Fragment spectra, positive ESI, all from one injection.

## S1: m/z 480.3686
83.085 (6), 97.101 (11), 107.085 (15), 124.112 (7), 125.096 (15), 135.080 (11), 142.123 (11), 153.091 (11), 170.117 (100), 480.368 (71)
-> Composition C28H50NO5+; not identified further. Estimated probability 0.93. Elutes at 10.0 min.
Assigned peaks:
480.368: precursor
170.117: C9H16NO2+
153.091: C9H13O2+
142.123: C8H16NO+
135.080: C9H11O+
125.096: C8H13O+
124.112: C8H14N+
107.085: C8H11+
97.101: C7H13+
83.085: C6H11+

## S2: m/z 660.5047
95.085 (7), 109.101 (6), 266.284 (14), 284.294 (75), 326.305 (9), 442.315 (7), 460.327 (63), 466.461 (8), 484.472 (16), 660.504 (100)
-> C36H70NO9+; most likely C36H69NO9 as [M+H]+. No structure assigned. Estimated probability 0.82. Elutes at 10.2 min.
Assigned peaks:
660.504: precursor
484.472: C30H62NO3+
466.461: C30H60NO2+
460.327: C24H46NO7+
442.315: C24H44NO6+
326.305: C20H40NO2+
284.294: C18H38NO+
266.284: C18H36N+
109.101: C8H13+
95.085: C7H11+

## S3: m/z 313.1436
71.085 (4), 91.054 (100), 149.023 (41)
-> [M+H]+ of C19H20O4: Benzyl butyl phthalate, CCCCOC(=O)c1ccccc1C(=O)OCc1ccccc1, or an isomer much like it. Class: Benzene and substituted derivatives. Estimated probability 0.94. Elutes at 10.3 min.
Assigned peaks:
149.023: C8H5O3+
91.054: C7H7+
71.085: C5H11+
Structure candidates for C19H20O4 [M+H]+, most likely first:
Benzyl butyl phthalate, CCCCOC(=O)c1ccccc1C(=O)OCc1ccccc1 (94%)
other (6%)

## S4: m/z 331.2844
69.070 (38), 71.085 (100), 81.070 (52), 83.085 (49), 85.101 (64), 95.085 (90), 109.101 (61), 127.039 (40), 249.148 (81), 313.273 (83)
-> Composition C19H39O4+; not identified further. Class: Glycerolipids. Estimated probability 1.00. Elutes at 10.3 min.
Assigned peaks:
313.273: C19H37O3+
109.101: C8H13+
95.085: C7H11+
85.101: C6H13+
83.085: C6H11+
81.070: C6H9+
71.085: C5H11+
69.070: C5H9+

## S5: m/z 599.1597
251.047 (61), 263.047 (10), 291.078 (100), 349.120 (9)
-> C30H33O9P2+; most likely C30H32O9P2 as [M+H]+. No structure assigned. Class: Organic phosphoric acids and derivatives. Estimated probability 0.98. Elutes at 10.3 min.
Assigned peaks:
349.120: C18H22O5P+
291.078: C15H16O4P+
263.047: C13H12O4P+
251.047: C12H12O4P+
Structure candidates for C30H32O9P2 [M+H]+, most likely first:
CC(COP(=O)(Oc1ccccc1)Oc1ccccc1)OC(C)COP(=O)(Oc1ccccc1)Oc1ccccc1 (11%)
O=P(OCCCOCCCOP(=O)(Oc1ccccc1)Oc1ccccc1)(Oc1ccccc1)Oc1ccccc1 (in silico) (6%)
CC(COCC(C)OP(=O)(Oc1ccccc1)Oc1ccccc1)OP(=O)(Oc1ccccc1)Oc1ccccc1 (in silico) (4%)
other (79%)

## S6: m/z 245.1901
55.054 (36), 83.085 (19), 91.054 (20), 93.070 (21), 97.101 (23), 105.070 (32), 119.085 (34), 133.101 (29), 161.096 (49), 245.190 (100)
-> Composition C17H25O+; not identified further. Estimated probability 1.00. Elutes at 10.3 min.
Assigned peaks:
245.190: precursor
161.096: C11H13O+
133.101: C10H13+
119.085: C9H11+
105.070: C8H9+
97.101: C7H13+
93.070: C7H9+
91.054: C7H7+
83.085: C6H11+
55.054: C4H7+

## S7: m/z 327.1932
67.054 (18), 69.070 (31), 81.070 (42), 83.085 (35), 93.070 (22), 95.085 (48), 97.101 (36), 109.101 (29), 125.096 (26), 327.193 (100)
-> Composition C19H28NaO3+; not identified further. This ion alone may not settle the call. Estimated probability 0.97. Elutes at 10.3 min.
Assigned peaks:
327.193: precursor
125.096: C8H13O+
109.101: C8H13+
97.101: C7H13+
95.085: C7H11+
93.070: C7H9+
83.085: C6H11+
81.070: C6H9+
69.070: C5H9+
67.054: C5H7+

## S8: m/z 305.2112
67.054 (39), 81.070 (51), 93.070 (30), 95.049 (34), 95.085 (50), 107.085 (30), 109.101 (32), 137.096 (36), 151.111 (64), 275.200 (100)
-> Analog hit: FA 18:2;O3 | [M+H-2H2O]+ | delta +12.0000 | +C. Ion formula C19H29O3+. The link is tentative. Elutes at 10.3 min.
Assigned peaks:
275.200: C18H27O2+
151.111: C10H15O+
137.096: C9H13O+
109.101: C8H13+
107.085: C8H11+
95.085: C7H11+
95.049: C6H7O+
93.070: C7H9+
81.070: C6H9+
67.054: C5H7+

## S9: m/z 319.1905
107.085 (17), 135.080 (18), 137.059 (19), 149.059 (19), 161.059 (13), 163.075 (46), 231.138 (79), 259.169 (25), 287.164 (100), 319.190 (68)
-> Composition C19H27O4+; not identified further. Estimated probability 1.00. Elutes at 10.3 min.
Assigned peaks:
319.190: precursor
287.164: C18H23O3+
259.169: C17H23O2+
231.138: C15H19O2+
163.075: C10H11O2+
161.059: C10H9O2+
149.059: C9H9O2+
137.059: C8H9O2+
135.080: C9H11O+
107.085: C8H11+

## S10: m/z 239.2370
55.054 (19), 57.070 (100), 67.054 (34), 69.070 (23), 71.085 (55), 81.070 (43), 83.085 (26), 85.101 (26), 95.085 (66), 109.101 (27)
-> Composition C16H31O+; not identified further. Class: Fatty Acyls. Estimated probability 1.00. Elutes at 10.4 min.
Assigned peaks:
109.101: C8H13+
95.085: C7H11+
85.101: C6H13+
83.085: C6H11+
81.070: C6H9+
71.085: C5H11+
69.070: C5H9+
67.054: C5H7+
57.070: C4H9+
55.054: C4H7+

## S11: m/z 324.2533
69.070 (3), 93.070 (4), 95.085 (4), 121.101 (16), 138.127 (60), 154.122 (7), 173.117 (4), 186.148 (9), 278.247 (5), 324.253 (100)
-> Composition C19H34NO3+; not identified further. Estimated probability 0.99. Elutes at 10.5 min.
Assigned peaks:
324.253: precursor
278.247: C18H32NO+
186.148: C10H20NO2+
173.117: C9H17O3+
154.122: C9H16NO+
138.127: C9H16N+
121.101: C9H13+
95.085: C7H11+
93.070: C7H9+
69.070: C5H9+

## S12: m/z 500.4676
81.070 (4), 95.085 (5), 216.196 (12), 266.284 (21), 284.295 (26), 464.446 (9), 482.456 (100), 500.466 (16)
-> C30H62NO4+; most likely C30H61NO4 as [M+H]+. No structure assigned. Class: Sphingolipids. Estimated probability 1.00. Elutes at 10.5 min.
Assigned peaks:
500.466: precursor
482.456: C30H60NO3+
464.446: C30H58NO2+
284.295: C18H38NO+
266.284: C18H36N+
216.196: C12H26NO2+
95.085: C7H11+
81.070: C6H9+

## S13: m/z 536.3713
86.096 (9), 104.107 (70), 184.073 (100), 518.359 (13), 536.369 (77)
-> Lipid: LPC 19:1 (C27H54NO7P, [M+H]+). Elutes at 10.5 min.
Assigned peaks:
536.369: precursor
518.359: C27H53NO6P+
184.073: C5H15NO4P+
104.107: C5H14NO+
86.096: C5H12N+

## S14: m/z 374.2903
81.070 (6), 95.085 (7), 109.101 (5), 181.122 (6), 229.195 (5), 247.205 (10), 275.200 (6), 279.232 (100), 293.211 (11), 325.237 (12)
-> Composition C20H40NO5+; not identified further. Estimated probability 1.00. Elutes at 10.5 min.
Assigned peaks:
325.237: C19H33O4+
293.211: C18H29O3+
279.232: C18H31O2+
275.200: C18H27O2+
247.205: C17H27O+
229.195: C17H25+
181.122: C11H17O2+
109.101: C8H13+
95.085: C7H11+
81.070: C6H9+

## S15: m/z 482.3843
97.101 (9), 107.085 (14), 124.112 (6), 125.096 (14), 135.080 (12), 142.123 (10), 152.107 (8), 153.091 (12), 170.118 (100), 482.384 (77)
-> Composition C28H52NO5+; not identified further. This ion alone may not settle the call. Estimated probability 0.94. Elutes at 10.5 min.
Assigned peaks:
482.384: precursor
170.118: C9H16NO2+
153.091: C9H13O2+
152.107: C9H14NO+
142.123: C8H16NO+
135.080: C9H11O+
125.096: C8H13O+
124.112: C8H14N+
107.085: C8H11+
97.101: C7H13+

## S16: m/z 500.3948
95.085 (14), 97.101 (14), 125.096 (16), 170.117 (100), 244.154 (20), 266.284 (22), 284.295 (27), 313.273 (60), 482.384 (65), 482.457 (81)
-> C28H54NO6+; most likely C28H53NO6 as [M+H]+. No structure assigned. Class: Glycerolipids. Estimated probability 0.96. Elutes at 10.6 min.
Assigned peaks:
482.384: C28H52NO5+
313.273: C19H37O3+
284.295: C18H38NO+
266.284: C18H36N+
244.154: C12H22NO4+
170.117: C9H16NO2+
125.096: C8H13O+
97.101: C7H13+
95.085: C7H11+

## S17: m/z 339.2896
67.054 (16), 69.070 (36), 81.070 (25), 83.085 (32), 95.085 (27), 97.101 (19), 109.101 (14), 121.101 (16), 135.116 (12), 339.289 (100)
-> Composition C21H39O3+; not identified further. Class: Glycerolipids. Estimated probability 1.00. Elutes at 10.6 min.
Assigned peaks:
339.289: precursor
135.116: C10H15+
121.101: C9H13+
109.101: C8H13+
97.101: C7H13+
95.085: C7H11+
83.085: C6H11+
81.070: C6H9+
69.070: C5H9+
67.054: C5H7+

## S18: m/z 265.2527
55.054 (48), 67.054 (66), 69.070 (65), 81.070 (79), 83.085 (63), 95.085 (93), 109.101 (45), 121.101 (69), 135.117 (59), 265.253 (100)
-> Composition C18H33O+; not identified further. Class: Fatty Acyls. Estimated probability 1.00. Elutes at 10.6 min.
Assigned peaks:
265.253: precursor
135.117: C10H15+
121.101: C9H13+
109.101: C8H13+
95.085: C7H11+
83.085: C6H11+
81.070: C6H9+
69.070: C5H9+
67.054: C5H7+
55.054: C4H7+

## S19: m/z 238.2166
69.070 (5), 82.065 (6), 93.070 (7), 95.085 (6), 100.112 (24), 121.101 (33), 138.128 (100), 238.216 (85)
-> C15H28NO+; most likely C15H27NO as [M+H]+. No structure assigned. Estimated probability 0.89. Elutes at 10.6 min.
Assigned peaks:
238.216: precursor
138.128: C9H16N+
121.101: C9H13+
100.112: C6H14N+
95.085: C7H11+
93.070: C7H9+
82.065: C5H8N+
69.070: C5H9+

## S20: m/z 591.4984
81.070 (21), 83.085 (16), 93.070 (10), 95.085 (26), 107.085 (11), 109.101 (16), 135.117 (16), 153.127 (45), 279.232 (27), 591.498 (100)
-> Tentative composition C37H67O5+. Estimated probability 0.82. Elutes at 10.7 min.
Assigned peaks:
591.498: precursor
279.232: C18H31O2+
153.127: C10H17O+
135.117: C10H15+
109.101: C8H13+
107.085: C8H11+
95.085: C7H11+
93.070: C7H9+
83.085: C6H11+
81.070: C6H9+

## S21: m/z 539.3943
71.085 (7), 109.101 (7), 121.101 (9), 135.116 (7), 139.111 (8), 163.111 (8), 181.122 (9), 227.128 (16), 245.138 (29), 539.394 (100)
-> Tentative composition C31H55O7+. Estimated probability 0.67. Elutes at 10.8 min.
Assigned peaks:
539.394: precursor
245.138: C12H21O5+
227.128: C12H19O4+
181.122: C11H17O2+
163.111: C11H15O+
139.111: C9H15O+
135.116: C10H15+
121.101: C9H13+
109.101: C8H13+
71.085: C5H11+

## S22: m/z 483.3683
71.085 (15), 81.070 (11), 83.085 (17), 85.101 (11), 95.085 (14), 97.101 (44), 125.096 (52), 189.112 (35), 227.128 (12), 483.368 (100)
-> Formula only (level 4): ion C28H51O6+; adduct uncertain. Elutes at 10.8 min.
Assigned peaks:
483.368: precursor
227.128: C12H19O4+
189.112: C9H17O4+
125.096: C8H13O+
97.101: C7H13+
95.085: C7H11+
85.101: C6H13+
83.085: C6H11+
81.070: C6H9+
71.085: C5H11+

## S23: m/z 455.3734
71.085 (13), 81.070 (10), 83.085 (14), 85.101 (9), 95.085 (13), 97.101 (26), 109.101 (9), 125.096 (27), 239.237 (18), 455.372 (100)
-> Ion C27H51O5+; neutral C27H50O5, RDBE 3; structure open. Elutes at 10.9 min.
Assigned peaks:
455.372: precursor
239.237: C16H31O+
125.096: C8H13O+
109.101: C8H13+
97.101: C7H13+
95.085: C7H11+
85.101: C6H13+
83.085: C6H11+
81.070: C6H9+
71.085: C5H11+

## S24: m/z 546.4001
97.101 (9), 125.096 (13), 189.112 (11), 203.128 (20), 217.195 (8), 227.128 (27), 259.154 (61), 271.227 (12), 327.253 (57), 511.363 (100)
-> C29H56NO8+; most likely C29H52O8 as [M+NH4]+. No structure assigned. Estimated probability 0.96. Elutes at 10.9 min.
Assigned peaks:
511.363: C29H51O7+
327.253: C19H35O4+
271.227: C16H31O3+
259.154: C13H23O5+
227.128: C12H19O4+
217.195: C16H25+
203.128: C10H19O4+
189.112: C9H17O4+
125.096: C8H13O+
97.101: C7H13+

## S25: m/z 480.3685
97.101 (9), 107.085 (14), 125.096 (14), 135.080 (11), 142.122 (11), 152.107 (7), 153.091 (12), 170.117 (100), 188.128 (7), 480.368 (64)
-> Composition C28H50NO5+; not identified further. Estimated probability 0.93. Elutes at 11.0 min.
Assigned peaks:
480.368: precursor
188.128: C9H18NO3+
170.117: C9H16NO2+
153.091: C9H13O2+
152.107: C9H14NO+
142.122: C8H16NO+
135.080: C9H11O+
125.096: C8H13O+
107.085: C8H11+
97.101: C7H13+

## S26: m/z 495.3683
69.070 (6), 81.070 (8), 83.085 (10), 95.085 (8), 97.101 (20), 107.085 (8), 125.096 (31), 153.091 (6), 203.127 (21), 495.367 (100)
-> Tentative composition C29H51O6+. Estimated probability 0.62. Elutes at 11.0 min.
Assigned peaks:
495.367: precursor
203.127: C10H19O4+
153.091: C9H13O2+
125.096: C8H13O+
107.085: C8H11+
97.101: C7H13+
95.085: C7H11+
83.085: C6H11+
81.070: C6H9+
69.070: C5H9+

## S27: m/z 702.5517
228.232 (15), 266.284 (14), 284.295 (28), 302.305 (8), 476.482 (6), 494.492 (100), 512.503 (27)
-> C39H76NO9+; most likely C39H75NO9 as [M+H]+. No structure assigned. Class: Sphingolipids. Estimated probability 0.85. Elutes at 11.1 min.
Assigned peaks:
512.503: C32H66NO3+
494.492: C32H64NO2+
476.482: C32H62NO+
302.305: C18H40NO2+
284.295: C18H38NO+
266.284: C18H36N+
228.232: C14H30NO+

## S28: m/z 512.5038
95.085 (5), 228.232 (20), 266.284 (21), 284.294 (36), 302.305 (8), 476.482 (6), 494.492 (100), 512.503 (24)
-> Lipid Cer 32:0;O2 (C32H65NO3, [M+H]+), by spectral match. Sum composition; the individual chains are not resolved. (ceramide) Possibly an in-source product of S27. Elutes at 11.1 min.
Assigned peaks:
512.503: precursor
494.492: C32H64NO2+
476.482: C32H62NO+
302.305: C18H40NO2+
284.294: C18H38NO+
266.284: C18H36N+
228.232: C14H30NO+
95.085: C7H11+

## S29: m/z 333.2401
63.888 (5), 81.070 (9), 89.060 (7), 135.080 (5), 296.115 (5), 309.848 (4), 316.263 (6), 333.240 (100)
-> Composition C19H34NaO3+; not identified further. This ion alone may not settle the call. Estimated probability 0.98. Elutes at 11.2 min.
Assigned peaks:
333.240: precursor
135.080: C9H11O+
81.070: C6H9+

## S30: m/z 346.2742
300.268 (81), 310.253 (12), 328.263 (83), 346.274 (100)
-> Composition C22H36NO2+; not identified further. Estimated probability 1.00. Elutes at 11.2 min.
Assigned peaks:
346.274: precursor
328.263: C22H34NO+
310.253: C22H32N+
300.268: C21H34N+

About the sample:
MS platform: Orbitrap Fusion Lumos
This injection: method: positive mode, MS2, Orbitrap Fusion Lumos; material: algal extract
Dataset: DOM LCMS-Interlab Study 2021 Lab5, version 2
